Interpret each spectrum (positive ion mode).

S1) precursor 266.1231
strong (>30%): 98.0597 [C5H8NO+] 128.0694 [C6H10NO2+] 230.1019 [C10H16NO5+] 248.1122 [C10H18NO6+]
medium (5-30%): 70.0652 86.0595 [C4H8NO+] 87.0435 [C4H7O2+] 97.0271 [C5H5O2+] 109.0284 [C6H5O2+] 116.0702 [C5H10NO2+] 126.0524 138.0539 [C7H8NO2+] 140.0704 [C7H10NO2+] 144.0639 [C6H10NO3+] 146.0797 [C6H12NO3+] 164.0720 170.0808 [C8H12NO3+] 182.0799 [C9H12NO3+] 194.0802 [C10H12NO3+] 212.0886 231.1054 249.1168
weak (<5%): 96.0444 [C5H6NO+] 99.0425 [C5H7O2+] 100.0758 104.0715 104.1066 110.0584 [C6H8NO+] 112.0782 127.0384 [C6H7O3+] 129.0740 142.0817 145.0668 152.0719 158.0776 183.0847
-> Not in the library, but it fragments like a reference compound (O=CC(NCC(O)C(O)CO)C(O)C(O)C(O)CO) offset by -18.0106 = -H2O. (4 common, 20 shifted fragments) That gives C10H20NO7+. The link is tentative. Retention time: 0.3 min.

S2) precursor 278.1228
strong (>30%): 128.0694 [C6H10NO2+] 214.1060 [C10H16NO4+] 216.1216 [C10H18NO4+] 232.1174 [C10H18NO5+] 242.1014 [C11H16NO5+] 260.1118 [C11H18NO6+]
medium (5-30%): 84.0806 [C5H10N+] 97.0276 [C5H5O2+] 100.0748 [C5H10NO+] 112.0746 [C6H10NO+] 116.0695 [C5H10NO2+] 127.0369 140.0700 [C7H10NO2+] 142.0865 [C7H12NO2+] 143.0578 154.0851 [C8H12NO2+] 158.0812 [C7H12NO3+] 161.0668 180.1002 [C10H14NO2+] 196.0962 [C10H14NO3+] 198.0748 [C9H12NO4+] 198.1120 [C10H16NO3+] 200.0908 [C9H14NO4+] 215.1106 233.1204 243.1046 244.1162 261.1152 262.1274
weak (<5%): 70.0647 [C4H8N+] 124.0747 [C7H10NO+] 129.0728 130.0861 150.0897 [C9H12NO+] 154.0492 156.0651 [C7H10NO3+]
-> Ion C11H20NO7+, likely [M+H]+ of C11H19NO7; structure open. Class: Carboxylic acids and derivatives. Retention time: 0.3 min.
Ranked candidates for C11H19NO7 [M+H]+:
- O=C(CN1CCCC1C(=O)O)C(O)C(O)C(O)CO 25%
- O=C(O)C1CCCN1CC1(O)OCC(O)C(O)C1O 12%
- N-(1-Deoxy-1-fructosyl)proline, O=C(O)C1CCCN1CC1(O)OC(CO)C(O)C1O 7%
- O=C(O)C1CCCN1C1C(O)OC(CO)C(O)C1O 5%
- something else 51%

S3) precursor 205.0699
strong (>30%): 97.0277 [C5H5O2+] 109.0271 [C6H5O2+]
medium (5-30%): 81.0332 [C5H5O+] 85.0277 [C4H5O2+] 99.0437 [C5H7O2+] 127.0387 [C6H7O3+]
weak (<5%): 69.0330 98.0321 145.0475
-> Composition C8H13O6+; not identified further. Retention time: 0.3 min.
Ranked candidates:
- CC(=O)OC(CO)C(O)C(O)C(O)C=O as [M+H-H2O]+ 16%
- CC(=O)OC1C(O)C2COC(O2)C1O as [M+H]+ 10%
- CC(=O)OC1C2OCC(O2)C(O)C1O as [M+H]+ 8%
- (2,4,5,6-tetrahydroxy-1-oxohexan-3-yl) acetate, CC(=O)OC(C(O)C=O)C(O)C(O)CO as [M+H-H2O]+ 7%
- CC(=O)OCC1OC(O)(CO)C(O)C1O as [M+H-H2O]+ 6%
- something else 53%

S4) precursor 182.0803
strong (>30%): 96.0440 [C5H6NO+] 112.0381 [C5H6NO2+] 180.0645
medium (5-30%): 87.0449 [C4H7O2+] 91.0538 [C7H7+] 94.0281 [C5H4NO+] 95.0484 [C6H7O+] 107.0486 [C7H7O+] 113.0405 119.0483 [C8H7O+] 122.0222 [C6H4NO2+] 123.0431 [C7H7O2+] 136.0754 [C8H10NO+] 140.0333 [C6H6NO3+] 162.0912 180.1011
weak (<5%): 95.0324 105.0437 106.0636 [C7H8N+] 134.0957 141.0347 182.0790 [C9H12NO3+ (precursor)]
-> Composition C9H12NO3+; not identified further. May be an in-source fragment. Retention time: 0.4 min.

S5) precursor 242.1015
strong (>30%): 134.0953 [C9H12N+] 152.0698 [C8H10NO2+] 162.0907 [C10H12NO+] 180.1009 [C10H14NO2+]
medium (5-30%): 106.0645 [C7H8N+] 120.0798 [C8H10N+] 121.0634 [C8H9O+] 122.0953 [C8H12N+] 124.0749 [C7H10NO+] 134.0597 [C8H8NO+] 149.0825 150.0894 [C9H12NO+] 152.1059 [C9H14NO+] 163.0932 178.0850 [C10H12NO2+] 179.0932
weak (<5%): 110.0590 114.0545 117.0685 119.0720 121.0873 122.0672 123.0670 181.1034
-> Tentative composition C11H16NO5+. Retention time: 0.4 min.

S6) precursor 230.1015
strong (>30%): 86.0599 [C4H8NO+] 97.0276 [C5H5O2+] 98.0596 [C5H8NO+] 109.0275 [C6H5O2+] 142.0853 [C7H12NO2+] 194.0799 [C10H12NO3+]
medium (5-30%): 69.0339 [C4H5O+] 70.0648 [C4H8N+] 81.0331 [C5H5O+] 95.0592 96.0801 [C6H10N+] 110.0594 [C6H8NO+] 124.0731 125.0467 126.0525 127.0380 [C6H7O3+] 128.1061 [C7H14NO+] 138.0536 [C7H8NO2+] 138.0896 [C8H12NO+] 148.0746 [C9H10NO+] 152.0713 160.0834 164.0701 [C9H10NO2+] 166.0857 [C9H12NO2+] 176.0702 [C10H10NO2+] 182.0800 [C9H12NO3+] 195.0840 212.0897 [C10H14NO4+]
weak (<5%): 86.0951 [C5H12N+] 99.0427 [C5H7O2+] 112.0763 [C6H10NO+] 128.0685 130.0629 133.0749 136.0394 [C7H6NO2+] 159.0413
-> Composition C10H16NO5+; not identified further. Retention time: 0.4 min.
Ranked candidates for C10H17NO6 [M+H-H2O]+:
- 1-[(2,3,4,5-tetrahydroxyoxan-2-yl)methyl]pyrrolidin-2-one, O=C1CCCN1CC1(O)OCC(O)C(O)C1O 21%
- something else 79%

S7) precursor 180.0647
strong (>30%): 112.0385 [C5H6NO2+] 180.0652 [C9H10NO3+ (precursor)]
medium (5-30%): 94.0277 [C5H4NO+] 113.0414 122.0227 [C6H4NO2+] 133.0518 140.0331 [C6H6NO3+]
weak (<5%): 134.0958 162.0904
-> Ion C9H10NO3+, likely [M+H]+ of C9H9NO3; structure open. Class: Pyridines and derivatives. Retention time: 0.4 min.

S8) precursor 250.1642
strong (>30%): 232.1534 [C11H22NO4+]
medium (5-30%): 98.0593 [C5H8NO+] 109.0283 [C6H5O2+] 120.0795 [C8H10N+] 127.0377 [C6H7O3+] 130.1207 [C7H16NO+] 158.0789 170.1168 [C9H16NO2+] 176.0909 [C7H14NO4+] 194.0810 214.1427 [C11H20NO3+] 233.1568
weak (<5%): 86.0589 97.0272 [C5H5O2+] 116.0690 122.0952 142.1223 [C8H16NO+] 166.0853 [C9H12NO2+] 172.1326 [C9H18NO2+]
-> Ion C11H24NO5+, likely [M+H]+ of C11H23NO5; structure open. Class: Organooxygen compounds. Retention time: 0.5 min.
Ranked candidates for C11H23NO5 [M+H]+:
- 3,4,5,6-tetrahydroxy-2-(pentylamino)hexanal, CCCCCNC(C=O)C(O)C(O)C(O)CO 17%
- CC(C)CCNC(C=O)C(O)C(O)C(O)CO (in silico) 6%
- CC(C)CCNCC1OC(O)(CO)C(O)C1O 4%
- something else 73%

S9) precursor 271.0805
strong (>30%): 109.0276 [C6H5O2+]
medium (5-30%): 81.0333 [C5H5O+] 97.0273 [C5H5O2+] 123.0433 [C7H7O2+] 127.0385 [C6H7O3+] 162.0915
weak (<5%): 110.0323 110.0694 111.0418 121.0636 [C8H9O+] 128.0670 135.0448 136.0390 138.0884 139.0383 [C7H7O3+] 163.0382 [C9H7O3+] 206.0822 238.1180
-> Composition C12H15O7+; not identified further. This ion alone may not settle the call. Retention time: 0.5 min.

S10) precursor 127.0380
strong (>30%): 81.0333 [C5H5O+] 109.0271 [C6H5O2+]
medium (5-30%): 82.0361 97.0261 110.0343
-> Composition C6H7O3+; not identified further. Retention time: 0.5 min.

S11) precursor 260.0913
strong (>30%): 95.0488 [C6H7O+] 96.0435 [C5H6NO+] 119.0480 [C8H7O+] 123.0434 [C7H7O2+] 147.0436 [C9H7O2+]
medium (5-30%): 86.0961 91.0541 [C7H7+] 105.0442 109.0277 [C6H5O2+] 120.0515 121.0636 [C8H9O+] 134.0591 [C8H8NO+] 136.0764 [C8H10NO+] 148.0755 [C9H10NO+] 156.0445 [C10H6NO+] 165.0537 [C9H9O3+] 176.0714 200.0810
weak (<5%): 97.0279 [C5H5O2+] 103.0509 109.0625 120.0801 [C8H10N+] 124.0435 131.0471 [C9H7O+] 133.0528 137.0591 171.0692 172.0864 214.0874 223.0555 242.1132
-> Ion C14H14NO4+, likely [M]+ of C14H14NO4; structure open. Retention time: 0.6 min.
Ranked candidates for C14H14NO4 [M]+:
- O=C(O)C(Cc1ccc(O)cc1)[n+]1cccc(O)c1 (in silico) 22%
- something else 78%

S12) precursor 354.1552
strong (>30%): 192.1006 [C11H14NO2+] 354.1548 [C17H24NO7+ (precursor)]
medium (5-30%): 174.0902 [C11H12NO+] 193.1041 196.0959 [C10H14NO3+] 205.1082 221.1272 264.1224 [C14H18NO4+] 294.1315 [C15H20NO5+]
weak (<5%): 84.0437 107.0489 109.0287 127.0369 136.0376 [C7H6NO2+] 164.9866 167.0691 [C9H11O3+] 175.0968 [C8H15O4+] 178.0849 [C10H12NO2+] 188.1075 [C12H14NO+] 191.0933 192.0591 206.1149 [C12H16NO2+] 222.1328 240.1210 [C12H18NO4+] 265.1288 267.1331 268.1349 316.1597 322.1298 336.1467
-> Composition C17H24NO7+; not identified further. Retention time: 0.6 min.

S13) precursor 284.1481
strong (>30%): 105.0688 [C8H9+] 266.1380 [C14H20NO4+]
medium (5-30%): 81.0332 [C5H5O+] 97.0276 [C5H5O2+] 106.0728 109.0276 [C6H5O2+] 110.0698 115.0386 [C5H7O3+] 116.0696 [C5H10NO2+] 118.0649 [C8H8N+] 127.0374 [C6H7O3+] 132.0813 [C9H10N+] 134.0952 [C9H12N+] 144.0780 146.0595 [C9H8NO+] 153.0542 [C8H9O3+] 159.0904 188.0691 [C11H10NO2+] 206.1154 [C12H16NO2+] 231.0857 242.0781 244.0966 248.1259 [C14H18NO3+] 267.1414
weak (<5%): 96.0452 [C5H6NO+] 103.0511 122.0213 128.0709 136.0713 143.1185 160.0771 189.0708 191.0803 212.1151 258.1105 269.1013
-> Ion C14H22NO5+, likely [M+H]+ of C14H21NO5; structure open. Class: Benzene and substituted derivatives. Retention time: 0.7 min.

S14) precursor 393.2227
strong (>30%): 212.1271 [C11H18NO3+] 230.1375 [C11H20NO4+] 309.1806 [C16H25N2O4+]
medium (5-30%): 86.0963 [C5H12N+] 116.0713 [C5H10NO2+] 128.1062 [C7H14NO+] 150.0905 [C9H12NO+] 164.1070 [C10H14NO+] 182.1167 [C10H16NO2+] 194.1177 [C11H16NO2+] 196.1335 [C11H18NO2+] 198.1102 [C10H16NO3+] 216.1216 [C10H18NO4+] 221.1270 231.1426 248.1486 [C11H22NO5+] 263.1751 [C15H23N2O2+] 307.1655 [C16H23N2O4+] 310.1817 339.1917 [C17H27N2O5+] 355.1851 357.2013 [C17H29N2O6+]
weak (<5%): 109.0282 [C6H5O2+] 127.0369 138.0529 [C7H8NO2+] 168.1001 [C9H14NO2+] 180.1009 196.0962 210.1132 213.1353 311.1922 340.1976 358.2084 373.1998 375.2133 [C17H31N2O7+]
-> Ion C17H33N2O8+, likely [M+H]+ of C17H32N2O8; structure open. Class: Carboxylic acids and derivatives. Retention time: 1.0 min.

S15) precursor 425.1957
strong (>30%): 164.1068 [C10H14NO+] 212.1273 [C11H18NO3+] 230.1369 [C11H20NO4+] 341.1530 [C16H25N2O4S+] 389.1746 [C17H29N2O6S+]
medium (5-30%): 97.0241 109.0272 [C6H5O2+] 127.0404 128.1040 136.0390 [C7H6NO2+] 136.0753 [C8H10NO+] 150.0588 [C5H12NO2S+] 161.0723 [C6H13N2OS+] 164.0815 168.1027 169.0509 [C5H13O4S+] 194.1152 [C11H16NO2+] 196.1331 [C11H18NO2+] 214.1056 [C10H16NO4+] 218.0808 [C12H12NO3+] 228.0696 231.1419 232.1301 244.1177 [C11H18NO5+] 254.0538 258.0802 263.1405 [C11H23N2O3S+] 267.1321 273.1272 276.0867 [C11H18NO5S+] 292.1200 [C12H22NO5S+] 342.1566 371.1637 [C17H27N2O5S+] 390.1752 407.1832 [C17H31N2O7S+] 422.1932
-> Ion C17H33N2O8S+, likely [M+H]+ of C17H32N2O8S; structure open. Class: Carboxylic acids and derivatives. Retention time: 1.3 min.
Ranked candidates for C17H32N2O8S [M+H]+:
- CSCCC(NC(=O)C(CC(C)C)NCC(=O)C(O)C(O)C(O)CO)C(=O)O (in silico) 9%
- CCC(C)C(NCC(=O)C(O)C(O)C(O)CO)C(=O)NC(CCSC)C(=O)O (in silico) 3%
- something else 88%

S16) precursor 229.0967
strong (>30%): 183.0910 [C12H11N2+] 185.1076 [C12H13N2+] 229.0953 [C13H13N2O2+ (precursor)]
medium (5-30%): 109.0267 [C6H5O2+] 144.0807 [C10H10N+] 157.0852 158.0946 [C11H12N+] 167.0683 170.0807 184.0931 211.0873 [C13H11N2O+]
weak (<5%): 124.0758 143.0716 156.0790 [C11H10N+]
-> Ion C13H13N2O2+, likely [M+H]+ of C13H12N2O2; structure open. Retention time: 1.5 min.

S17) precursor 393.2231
strong (>30%): 150.0903 [C9H12NO+] 216.1225 [C10H18NO4+] 230.1383 [C11H20NO4+] 309.1794 [C16H25N2O4+]
medium (5-30%): 96.0433 [C5H6NO+] 109.0275 [C6H5O2+] 116.0700 [C5H10NO2+] 120.0788 [C8H10N+] 127.0378 [C6H7O3+] 151.0919 154.0877 163.0377 [C9H7O3+] 164.1048 [C10H14NO+] 170.0780 180.1027 182.1195 187.0518 194.1158 [C11H16NO2+] 197.1279 [C10H17N2O2+] 198.1130 [C10H16NO3+] 210.1094 212.1288 [C11H18NO3+] 229.1525 [C11H21N2O3+] 231.1414 231.1696 [C11H23N2O3+] 243.1694 [C12H23N2O3+] 248.1511 258.1322 [C12H20NO5+] 263.1739 [C15H23N2O2+] 307.1646 [C16H23N2O4+] 310.1844 311.1885 339.1932 355.1854 357.1993 [C17H29N2O6+] 391.1569
-> Ion C17H33N2O8+, likely [M+H]+ of C17H32N2O8; structure open. Class: Carboxylic acids and derivatives. Retention time: 1.5 min.

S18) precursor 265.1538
strong (>30%): 120.0802 [C8H10N+] 221.1286 [C12H17N2O2+]
medium (5-30%): 96.0442 [C5H6NO+] 103.0539 [C8H7+] 121.0839 136.0396 [C7H6NO2+]
weak (<5%): 103.0383 [C4H7O3+] 109.0291 [C6H5O2+] 149.0606 153.0633 203.0227 222.1309
-> Ion C14H21N2O3+, likely [M+H]+ of C14H20N2O3; structure open. Class: Carboxylic acids and derivatives. Retention time: 1.6 min.
Ranked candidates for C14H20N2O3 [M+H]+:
- Valylphenylalanine, CC(C)C(N)C(=O)NC(Cc1ccccc1)C(=O)O 16%
- Phenylalanylvaline, CC(C)C(NC(=O)C(N)Cc1ccccc1)C(=O)O 4%
- something else 80%

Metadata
Source given for the study: food metagenome
Mass spectrometer: maXis
Sample metadata: setting: liquid; method: C18 reverse phase UHPLC, ESI positive, Bruker maXis impact HD; material: Vinegar; extract: ethanol-water (9:1); food category: food_source_plant
Data set: GFOP - Food - Beverage - Data set 1
